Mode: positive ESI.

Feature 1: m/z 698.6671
Vs, >60%: [680.654 [C43H86NO4+ (H2O lost)]]
S, 25-60%: [404.848]
M, 5-25%: [59.050 [C3H7O+] 60.045 [C2H6NO+] 282.278 586.741 656.682]
C43H88NO5+; most likely C43H87NO5 as [M+H]+. No structure assigned. Likely class: Sphingolipids. Confidence 0.97.

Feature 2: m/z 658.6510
Vs, >60%: [264.269 [C18H34N+] 292.300 [C20H38N+]]
M, 5-25%: [59.049 [C3H7O+] 178.816 280.300 [C19H38N+] 282.277 310.311 [C20H40NO+] 311.202 485.345 658.659]
W, <5%: [59.028 141.022]
The ion is C44H84NO2+. Confidence 1.00.

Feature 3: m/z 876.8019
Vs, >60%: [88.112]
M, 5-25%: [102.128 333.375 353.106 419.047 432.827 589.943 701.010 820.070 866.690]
The ion is C55H106NO6+. Confidence 0.94.

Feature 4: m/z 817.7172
Vs, >60%: [184.073 [C5H15NO4P+]]
SM 42:0;O2, C47H97N2O6P, [M+H]+; sphingomyelin by its class-specific fragments.

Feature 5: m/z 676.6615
Vs, >60%: [292.300 [C20H38N+]]
S, 25-60%: [264.268 [C18H34N+]]
M, 5-25%: [59.049 [C3H7O+] 72.097 124.026 130.833 197.959 278.284 [C19H36N+] 526.816 658.642 670.946]
C44H86NO3+; most likely C44H85NO3 as [M+H]+. No structure assigned. Confidence 0.94.

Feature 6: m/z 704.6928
Vs, >60%: [60.045 [C2H6NO+]]
S, 25-60%: [308.295 [C20H38NO+]]
M, 5-25%: [52.022 59.050 [C3H7O+] 142.060 280.264 [C18H34NO+] 373.880 627.743 686.684 [C46H88NO2+ (H2O lost)]]
C46H90NO3+ fits the precursor and fragments; [M+H]+ of C46H89NO3. Structure not assigned.

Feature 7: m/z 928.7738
Vs, >60%: [184.073 [C5H15NO4P+]]
M, 5-25%: [928.785]
W, <5%: [64.985 120.990 721.292 780.210 807.500 912.048]
Level 3: PC 46:1 | C54H106NO8P | [M+H]+.

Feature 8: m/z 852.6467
Vs, >60%: [164.008 [C2H8NNaO4P+] 711.620]
S, 25-60%: [120.966]
M, 5-25%: [69.070 [C5H9+] 165.101 204.873 689.642 809.600 [C45H87NaO8P+ (C2H5N lost)]]
C47H92NNaO8P+; most likely C47H92NO8P as [M+Na]+. No structure assigned. Confidence 0.91.

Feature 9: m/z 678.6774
Vs, >60%: [660.664 [C44H86NO2+ (H2O lost)]]
M, 5-25%: [284.294 [C18H38NO+] 312.325 [C20H42NO+]]
W, <5%: [59.050 59.989 60.045 97.101 126.164 238.006 245.254 266.283 294.315 [C20H40N+] 439.708 460.370]
C44H88NO3+; most likely C44H87NO3 as [M+H]+. No structure assigned. Confidence 0.96.

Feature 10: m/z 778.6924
Vs, >60%: [116.144]
S, 25-60%: [507.439 [C32H59O4+]]
M, 5-25%: [58.065 59.049 [C3H7O+] 96.862 162.084 163.119 190.220 300.970 521.453 535.471 [C34H63O4+]]
The ion is C48H92NO6+. Confidence 0.94.

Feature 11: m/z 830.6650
Vs, >60%: [689.643 [C45H85O4+]]
M, 5-25%: [184.073 [C5H15NO4P+]]
W, <5%: [58.007 71.086 [C5H11+] 88.942 122.850 274.236 290.835 690.636]
The ion is C47H93NO8P+. Confidence 0.99.

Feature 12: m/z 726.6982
Vs, >60%: [708.688 [C45H90NO4+ (H2O lost)]]
S, 25-60%: [310.311 [C20H40NO+]]
M, 5-25%: [60.045 [C2H6NO+] 62.055 150.872 282.265 324.325 [C21H42NO+] 342.337 [C21H44NO2+] 429.239]
Lipid Cer 45:0;O4 (C45H91NO5, [M+H]+); chains and positions are not fixed. Confidence 0.92.

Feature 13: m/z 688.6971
Vs, >60%: [89.060 133.086 292.299 [C20H38N+]]
S, 25-60%: [264.268 [C18H34N+]]
M, 5-25%: [53.939 177.111 302.896 441.485 473.703 581.819 581.909 670.697]
Level 3: Cer 46:1;O2 | C46H91NO3 | [M+H-H2O]+.

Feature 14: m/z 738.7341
Vs, >60%: [720.722 [C47H94NO3+ (H2O lost)]]
S, 25-60%: [60.045 [C2H6NO+]]
M, 5-25%: [59.050 [C3H7O+] 97.989 103.088 196.221 320.331 [C22H42N+] 352.355 460.860]
C47H96NO4+; most likely C47H95NO4 as [M+H]+. No structure assigned. Confidence 0.97.

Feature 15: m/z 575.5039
Vs, >60%: [575.503 [precursor]]
M, 5-25%: [67.054 [C5H7+] 69.070 [C5H9+] 81.070 [C6H9+] 83.086 [C6H11+] 95.086 [C7H11+] 97.101 [C7H13+] 109.101 [C8H13+] 111.117 [C8H15+] 121.101 [C9H13+] 123.117 [C9H15+] 135.117 [C10H15+] 137.133 [C10H17+] 149.133 [C11H17+] 237.221 [C16H29O+] 265.253 [C18H33O+]]
W, <5%: [55.055 [C4H7+] 57.070 [C4H9+] 71.086 [C5H11+] 79.054 [C6H7+] 85.065 [C5H9O+] 85.101 [C6H13+] 93.070 [C7H9+] 97.065 [C6H9O+] 99.081 [C6H11O+] 107.086 [C8H11+] 111.081 [C7H11O+] 113.096 [C7H13O+] 125.133 [C9H17+] 151.148 [C11H19+] 153.128 [C10H17O+] 163.148 [C12H19+] 167.143 177.165 [C13H21+] 219.211 [C16H27+] 247.243 [C18H31+]]
C37H67O4+; most likely C37H68O5 as [M+H-H2O]+. No structure assigned. Confidence 0.90.

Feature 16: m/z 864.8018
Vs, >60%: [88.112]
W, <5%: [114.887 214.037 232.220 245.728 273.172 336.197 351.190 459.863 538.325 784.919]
The ion is C54H106NO6+. Confidence 0.93.

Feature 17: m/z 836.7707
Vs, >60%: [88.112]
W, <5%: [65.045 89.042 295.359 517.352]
The ion is C52H102NO6+. Confidence 0.91.

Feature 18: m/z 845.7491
Vs, >60%: [184.073 [C5H15NO4P+]]
W, <5%: [58.898 69.057 136.088 137.864 249.956 354.241 843.712]
sphingomyelin; SM 44:0;O2; C49H101N2O6P; [M+H]+. Sum composition; the individual chains are not resolved.

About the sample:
Organism or sample type: Homo sapiens
MS platform: Thermo Q Exactive Orbitrap
Run details: genotype: wild type control; material: prostate cancer cells; strain: 22Rv1; extract: butanol-methanol 1:1; chromatography: Reversed phase; Acquity CSH C18 (100 x 2.1mm, 1.7um); condition: 22rv1_CTL
Project: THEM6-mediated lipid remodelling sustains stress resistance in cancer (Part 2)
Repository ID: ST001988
